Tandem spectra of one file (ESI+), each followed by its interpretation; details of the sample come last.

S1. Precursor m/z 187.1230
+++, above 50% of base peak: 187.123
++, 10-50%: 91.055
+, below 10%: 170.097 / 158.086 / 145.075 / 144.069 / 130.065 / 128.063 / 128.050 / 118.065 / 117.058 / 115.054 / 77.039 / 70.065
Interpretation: C12H15N2+; most likely C12H14N2 as [M+H]+. No structure assigned. (p = 0.82). Elutes at 6.5 min.
Peak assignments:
  70.065 = C4H8N+
  77.039 = C6H5+
  91.055 = C7H7+ (C5H8N2 lost)
  115.054 = C9H7+ (C3H8N2 lost)
  117.058 = C8H7N+•
  118.065 = C8H8N+ (C4H7N lost)
  128.050 = C9H6N+ (C3H9N lost)
  128.063 = C10H8+•
  130.065 = C9H8N+ (C3H7N lost)
  144.069 = C9H8N2+•
  145.075 = C9H9N2+ (C3H6 lost)
  170.097 = C12H12N+ (NH3 lost)
  187.123 = precursor

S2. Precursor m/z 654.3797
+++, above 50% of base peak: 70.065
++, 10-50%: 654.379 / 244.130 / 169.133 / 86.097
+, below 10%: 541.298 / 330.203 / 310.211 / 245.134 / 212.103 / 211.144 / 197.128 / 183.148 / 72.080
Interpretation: C30H52N7O9+; most likely C30H51N7O9 as [M+H]+. No structure assigned. (p = 0.91). Elutes at 7.9 min.
Peak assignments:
  70.065 = C4H8N+
  72.080 = C4H10N+
  86.097 = C5H12N+
  169.133 = C9H17N2O+
  197.128 = C10H17N2O2+
  211.144 = C11H19N2O2+
  212.103 = C9H14N3O3+
  541.298 = C24H41N6O8+
  654.379 = precursor

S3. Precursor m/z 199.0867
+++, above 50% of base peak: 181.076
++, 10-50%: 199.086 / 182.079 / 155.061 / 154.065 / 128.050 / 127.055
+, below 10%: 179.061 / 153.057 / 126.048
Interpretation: C12H11N2O+; most likely C12H10N2O as [M+H]+. No structure assigned. (p = 0.99). Elutes at 7.6 min.
Ranked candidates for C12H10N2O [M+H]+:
  OCc1nccc2c1[nH]c1ccccc12, p=19%
  9H-pyrido[3,4-b]indol-3-ylmethanol, OCc1cc2c(cn1)[nH]c1ccccc12, p=12%
  something else, p=69%
Peak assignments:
  127.055 = C10H7+ (C2H4N2O lost)
  128.050 = C9H6N+ (C3H5NO lost)
  154.065 = C11H8N+ (CH3NO lost)
  155.061 = C10H7N2+ (C2H4O lost)
  181.076 = C12H9N2+ (H2O lost)
  199.086 = precursor

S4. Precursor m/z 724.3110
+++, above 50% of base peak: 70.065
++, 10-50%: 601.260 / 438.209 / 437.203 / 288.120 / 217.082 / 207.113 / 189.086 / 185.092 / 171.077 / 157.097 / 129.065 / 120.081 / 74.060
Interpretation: C31H46N7O13+; most likely C31H45N7O13 as [M+H]+. No structure assigned. (p = 0.91). Elutes at 7.2 min.
Ranked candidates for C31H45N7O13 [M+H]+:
  CC(NC(=O)C(CC(=O)O)NC(=O)C(N)C(C)O)C(=O)N1CCCC1C(=O)NC(CO)C(=O)NC(Cc1ccccc1)C(=O)NC(CO)C(=O)O (in silico), p=20%
  something else, p=80%
Peak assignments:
  70.065 = C4H8N+
  74.060 = C3H8NO+
  120.081 = C8H10N+
  129.065 = C5H9N2O2+
  157.097 = C7H13N2O2+
  171.077 = C7H11N2O3+
  185.092 = C8H13N2O3+
  189.086 = C7H13N2O4+
  207.113 = C11H15N2O2+
  217.082 = C8H13N2O5+

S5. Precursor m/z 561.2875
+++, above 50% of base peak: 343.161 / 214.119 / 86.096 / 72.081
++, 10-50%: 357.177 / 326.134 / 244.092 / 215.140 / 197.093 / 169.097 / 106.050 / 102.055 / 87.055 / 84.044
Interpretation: C23H41N6O10+; most likely C23H40N6O10 as [M+H]+. No structure assigned. Class: Carboxylic acids and derivatives. (p = 0.99). Elutes at 6.3 min.
Peak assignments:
  72.081 = C4H10N+
  84.044 = C4H6NO+
  86.096 = C5H12N+
  87.055 = C3H7N2O+
  102.055 = C4H8NO2+
  106.050 = C3H8NO3+
  169.097 = C8H13N2O2+
  197.093 = C9H13N2O3+
  214.119 = C9H16N3O3+
  215.140 = C10H19N2O3+
  326.134 = C14H20N3O6+

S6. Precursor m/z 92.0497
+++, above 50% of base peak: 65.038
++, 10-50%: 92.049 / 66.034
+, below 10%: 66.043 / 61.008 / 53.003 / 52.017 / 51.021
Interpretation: The ion is C6H6N+. Possibly formed in the source. (p = 0.93). Elutes at 7.3 min.
Peak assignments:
  65.038 = C5H5+ (HCN lost)
  66.034 = C4H4N+ (C2H2 lost)
  92.049 = precursor

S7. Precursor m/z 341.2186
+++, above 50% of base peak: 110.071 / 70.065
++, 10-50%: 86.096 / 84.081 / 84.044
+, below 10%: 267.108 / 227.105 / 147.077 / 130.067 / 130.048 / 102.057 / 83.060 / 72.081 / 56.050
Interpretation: C16H29N4O4+; most likely C16H28N4O4 as [M+H]+. No structure assigned. (p = 0.96). Elutes at 6.3 min.
Peak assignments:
  56.050 = C3H6N+
  70.065 = C4H8N+
  72.081 = C4H10N+
  83.060 = C4H7N2+
  84.044 = C4H6NO+
  84.081 = C5H10N+
  86.096 = C5H12N+
  110.071 = C5H8N3+
  147.077 = C5H11N2O3+

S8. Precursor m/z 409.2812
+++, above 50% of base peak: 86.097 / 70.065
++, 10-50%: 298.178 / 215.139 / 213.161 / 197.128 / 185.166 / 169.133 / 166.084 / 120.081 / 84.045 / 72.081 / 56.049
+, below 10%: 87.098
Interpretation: The ion is C21H37N4O4+. This ion alone may not settle the call. (p = 0.96). Elutes at 8.0 min.
Peak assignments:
  56.049 = C3H6N+
  70.065 = C4H8N+
  72.081 = C4H10N+
  84.045 = C4H6NO+
  86.097 = C5H12N+
  120.081 = C8H10N+
  166.084 = C7H10N4O+•
  169.133 = C9H17N2O+
  185.166 = C10H21N2O+
  197.128 = C10H17N2O2+
  215.139 = C10H19N2O3+

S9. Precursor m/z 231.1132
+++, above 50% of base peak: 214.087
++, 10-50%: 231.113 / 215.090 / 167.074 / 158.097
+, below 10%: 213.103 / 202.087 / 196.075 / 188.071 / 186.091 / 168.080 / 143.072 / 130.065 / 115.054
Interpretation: C13H15N2O2+; most likely C13H14N2O2 as [M+H]+. No structure assigned. (p = 0.97). Elutes at 7.1 min.
Peak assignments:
  115.054 = C9H7+
  130.065 = C9H8N+
  158.097 = C11H12N+ (C2H3NO2 lost)
  167.074 = C12H9N+•
  168.080 = C12H10N+ (CH5NO2 lost)
  186.091 = C12H12NO+ (CH3NO lost)
  188.071 = C11H10NO2+ (C2H5N lost)
  196.075 = C13H10NO+ (H2O + NH3 lost)
  202.087 = C12H12NO2+ (CH3N lost)
  213.103 = C13H13N2O+ (H2O lost)
  214.087 = C13H12NO2+ (NH3 lost)
  231.113 = precursor

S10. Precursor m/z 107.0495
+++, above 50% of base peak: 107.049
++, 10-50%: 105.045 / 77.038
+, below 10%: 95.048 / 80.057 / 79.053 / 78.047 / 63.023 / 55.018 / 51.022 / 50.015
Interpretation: The ion is C7H7O+. Possibly formed in the source. (p = 1.00). Elutes at 6.8 min.
Peak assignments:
  51.022 = C4H3+ (C3H4O lost)
  55.018 = C3H3O+ (C4H4 lost)
  63.023 = C5H3+ (C2H4O lost)
  77.038 = C6H5+ (CH2O lost)

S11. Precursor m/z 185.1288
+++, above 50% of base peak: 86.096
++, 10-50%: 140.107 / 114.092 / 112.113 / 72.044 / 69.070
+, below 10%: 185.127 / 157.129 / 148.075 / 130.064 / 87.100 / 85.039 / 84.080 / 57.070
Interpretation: C9H17N2O2+; most likely C9H16N2O2 as [M+H]+. No structure assigned. (p = 0.97). Elutes at 7.1 min.
Ranked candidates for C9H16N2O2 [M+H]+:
  3-[(2S)-Butan-2-yl]-6-methylpiperazine-2,5-dione, CCC(C)C1NC(=O)C(C)NC1=O, p=32%
  3-methyl-6-(2-methylpropyl)piperazine-2,5-dione, CC(C)CC1NC(=O)C(C)NC1=O, p=7%
  something else, p=61%
Peak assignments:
  69.070 = C5H9+
  72.044 = C3H6NO+
  85.039 = C3H5N2O+
  86.096 = C5H12N+ (C4H5NO2 lost)
  112.113 = C7H14N+ (C2H3NO2 lost)
  114.092 = C6H12NO+ (C3H5NO lost)
  140.107 = C8H14NO+ (CH3NO lost)
  185.127 = precursor

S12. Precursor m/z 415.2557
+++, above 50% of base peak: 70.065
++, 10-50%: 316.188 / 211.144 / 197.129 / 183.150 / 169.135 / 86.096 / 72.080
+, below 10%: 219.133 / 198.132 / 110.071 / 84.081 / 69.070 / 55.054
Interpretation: C19H35N4O6+; most likely C19H34N4O6 as [M+H]+. No structure assigned. (p = 0.98). Elutes at 6.6 min.
Ranked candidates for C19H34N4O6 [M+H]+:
  CC(C)CC(NC(=O)C1CCCN1C(=O)C(N)C(C)C)C(=O)NC(CO)C(=O)O (in silico), p=8%
  CCC(C)C(NC(=O)C1CCCN1C(=O)C(N)C(C)C)C(=O)NC(CO)C(=O)O (in silico), p=6%
  something else, p=86%
Peak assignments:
  55.054 = C4H7+
  69.070 = C5H9+
  70.065 = C4H8N+
  72.080 = C4H10N+
  84.081 = C5H10N+
  86.096 = C5H12N+
  110.071 = C5H8N3+
  169.135 = C9H17N2O+
  183.150 = C10H19N2O+
  197.129 = C10H17N2O2+
  211.144 = C11H19N2O2+
  219.133 = C9H19N2O4+
  316.188 = C14H26N3O5+ (C5H9NO lost)

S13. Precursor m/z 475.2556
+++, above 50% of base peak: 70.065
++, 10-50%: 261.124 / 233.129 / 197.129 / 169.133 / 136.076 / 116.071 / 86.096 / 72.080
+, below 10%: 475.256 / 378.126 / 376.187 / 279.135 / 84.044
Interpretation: C24H35N4O6+; most likely C24H34N4O6 as [M+H]+. No structure assigned. (p = 0.98). Elutes at 7.5 min.
Ranked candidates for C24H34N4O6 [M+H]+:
  CC(C)C(N)C(=O)N1CCCC1C(=O)NC(Cc1ccc(O)cc1)C(=O)N1CCCC1C(=O)O (in silico), p=22%
  something else, p=78%
Peak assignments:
  70.065 = C4H8N+
  72.080 = C4H10N+
  84.044 = C4H6NO+
  86.096 = C5H12N+
  116.071 = C5H10NO2+
  136.076 = C8H10NO+
  169.133 = C9H17N2O+
  197.129 = C10H17N2O2+
  233.129 = C13H17N2O2+
  261.124 = C14H17N2O3+
  279.135 = C14H19N2O4+
  376.187 = C19H26N3O5+ (C5H9NO lost)
  475.256 = precursor

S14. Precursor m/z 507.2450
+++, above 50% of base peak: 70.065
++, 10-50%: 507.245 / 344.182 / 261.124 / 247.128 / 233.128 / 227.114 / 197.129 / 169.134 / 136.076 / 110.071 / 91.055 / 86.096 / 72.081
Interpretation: C24H35N4O8+; most likely C24H34N4O8 as [M+H]+. No structure assigned. (p = 0.99). Elutes at 6.7 min.
Ranked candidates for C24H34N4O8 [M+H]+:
  CC(C)C(NC(=O)C1CCCN1C(=O)C(N)Cc1ccc(O)cc1)C(=O)NC(CCC(=O)O)C(=O)O (in silico), p=13%
  something else, p=87%
Peak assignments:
  70.065 = C4H8N+
  72.081 = C4H10N+
  86.096 = C5H12N+
  91.055 = C7H7+
  110.071 = C5H8N3+
  136.076 = C8H10NO+
  169.134 = C9H17N2O+
  197.129 = C10H17N2O2+
  233.128 = C13H17N2O2+
  247.128 = C10H19N2O5+
  261.124 = C14H17N2O3+
  344.182 = C15H26N3O6+
  507.245 = precursor

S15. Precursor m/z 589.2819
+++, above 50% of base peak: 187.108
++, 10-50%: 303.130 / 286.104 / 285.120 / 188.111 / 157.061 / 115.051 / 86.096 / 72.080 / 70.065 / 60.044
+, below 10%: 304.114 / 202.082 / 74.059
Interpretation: C24H41N6O11+; most likely C24H40N6O11 as [M+H]+. No structure assigned. (p = 0.90). Elutes at 6.2 min.
Peak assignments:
  60.044 = C2H6NO+
  70.065 = C4H8N+
  72.080 = C4H10N+
  74.059 = C3H8NO+
  86.096 = C5H12N+
  115.051 = C4H7N2O2+
  157.061 = C6H9N2O3+
  187.108 = C8H15N2O3+
  202.082 = C7H12N3O4+
  285.120 = C11H17N4O5+
  286.104 = C11H16N3O6+

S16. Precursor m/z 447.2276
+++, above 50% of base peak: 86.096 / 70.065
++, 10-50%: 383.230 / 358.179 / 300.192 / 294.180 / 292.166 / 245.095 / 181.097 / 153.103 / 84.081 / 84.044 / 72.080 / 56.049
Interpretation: C19H35N4O6S+; most likely C19H34N4O6S as [M+H]+. No structure assigned. Class: Polypeptides. (p = 0.98). Elutes at 6.3 min.
Peak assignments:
  56.049 = C3H6N+
  70.065 = C4H8N+
  72.080 = C4H10N+
  84.044 = C4H6NO+
  84.081 = C5H10N+
  86.096 = C5H12N+
  153.103 = C8H13N2O+
  181.097 = C9H13N2O2+
  292.166 = C15H22N3O3+
  294.180 = C15H24N3O3+
  300.192 = C14H26N3O4+
  358.179 = C16H28N3O4S+ (C3H7NO2 lost)
  383.230 = C18H31N4O5+ (CH4OS lost)

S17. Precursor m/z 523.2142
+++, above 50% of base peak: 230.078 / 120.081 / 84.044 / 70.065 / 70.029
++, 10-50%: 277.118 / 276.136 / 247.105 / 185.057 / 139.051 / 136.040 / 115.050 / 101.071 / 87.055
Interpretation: C22H31N6O9+; most likely C22H30N6O9 as [M+H]+. No structure assigned. (p = 0.98). Elutes at 6.6 min.
Ranked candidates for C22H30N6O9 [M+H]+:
  NC(=O)CCC(NC(=O)C(CC(=O)O)NC(=O)C(N)CC(N)=O)C(=O)NC(Cc1ccccc1)C(=O)O (in silico), p=8%
  NC(=O)CCC(NC(=O)C(CC(N)=O)NC(=O)C(N)CC(=O)O)C(=O)NC(Cc1ccccc1)C(=O)O (in silico), p=5%
  something else, p=87%
Peak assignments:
  70.029 = C3H4NO+
  70.065 = C4H8N+
  84.044 = C4H6NO+
  87.055 = C3H7N2O+
  101.071 = C4H9N2O+
  115.050 = C4H7N2O2+
  120.081 = C8H10N+
  136.040 = C7H6NO2+
  139.051 = C6H7N2O2+
  230.078 = C8H12N3O5+
  247.105 = C8H15N4O5+
  277.118 = C14H17N2O4+

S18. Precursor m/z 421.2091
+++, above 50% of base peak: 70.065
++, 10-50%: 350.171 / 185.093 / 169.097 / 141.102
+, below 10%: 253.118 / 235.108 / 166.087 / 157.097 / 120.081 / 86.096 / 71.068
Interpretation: C20H29N4O6+; most likely C20H28N4O6 as [M+H]+. No structure assigned. (p = 0.99). Elutes at 7.3 min.
Ranked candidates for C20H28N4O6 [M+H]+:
  CC(N)C(=O)N1CCCC1C(=O)NC(CO)C(=O)NC(Cc1ccccc1)C(=O)O (in silico), p=22%
  something else, p=78%
Peak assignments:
  70.065 = C4H8N+
  86.096 = C5H12N+
  120.081 = C8H10N+
  141.102 = C7H13N2O+
  157.097 = C7H13N2O2+
  166.087 = C9H12NO2+
  169.097 = C8H13N2O2+
  185.093 = C8H13N2O3+
  235.108 = C12H15N2O3+
  253.118 = C12H17N2O4+
  350.171 = C17H24N3O5+ (C3H5NO lost)

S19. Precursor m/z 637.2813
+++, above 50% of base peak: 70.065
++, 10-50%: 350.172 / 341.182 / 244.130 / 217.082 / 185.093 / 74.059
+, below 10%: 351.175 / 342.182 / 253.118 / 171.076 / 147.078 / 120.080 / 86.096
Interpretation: C28H41N6O11+; most likely C28H40N6O11 as [M+H]+. No structure assigned. (p = 0.93). Elutes at 7.7 min.
Ranked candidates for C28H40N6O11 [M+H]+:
  CC(NC(=O)C(CC(=O)O)NC(=O)C(N)C(C)O)C(=O)N1CCCC1C(=O)NC(CO)C(=O)NC(Cc1ccccc1)C(=O)O (in silico), p=15%
  something else, p=85%
Peak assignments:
  70.065 = C4H8N+
  74.059 = C3H8NO+
  86.096 = C5H12N+
  120.080 = C8H10N+
  171.076 = C7H11N2O3+
  185.093 = C8H13N2O3+
  217.082 = C8H13N2O5+
  244.130 = C10H18N3O4+
  253.118 = C12H17N2O4+
  342.182 = C19H24N3O3+
  350.172 = C17H24N3O5+

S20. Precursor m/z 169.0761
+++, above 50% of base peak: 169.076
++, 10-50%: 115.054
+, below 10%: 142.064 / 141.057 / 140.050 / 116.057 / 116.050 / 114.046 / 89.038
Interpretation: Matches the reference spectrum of Norharman. Formula C11H8N2, ion [M+H]+, structure c12cnccc1c1ccccc1[nH]2. Elutes at 7.6 min.
Peak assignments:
  89.038 = C7H5+ (C4H4N2 lost)
  115.054 = C9H7+ (C2H2N2 lost)
  116.050 = C8H6N+ (C3H3N lost)
  140.050 = C10H6N+ (CH3N lost)
  141.057 = C10H7N+•
  169.076 = precursor

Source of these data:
Species: Pseudomonas aeruginosa
Instrument: timsTOF Pro
Method: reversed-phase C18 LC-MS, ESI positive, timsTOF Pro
Strain: isolate F2059
Time: grown to OD600 about 2
Extract: methanol
Medium: LB medium
Material: bacterial cell pellet
Title: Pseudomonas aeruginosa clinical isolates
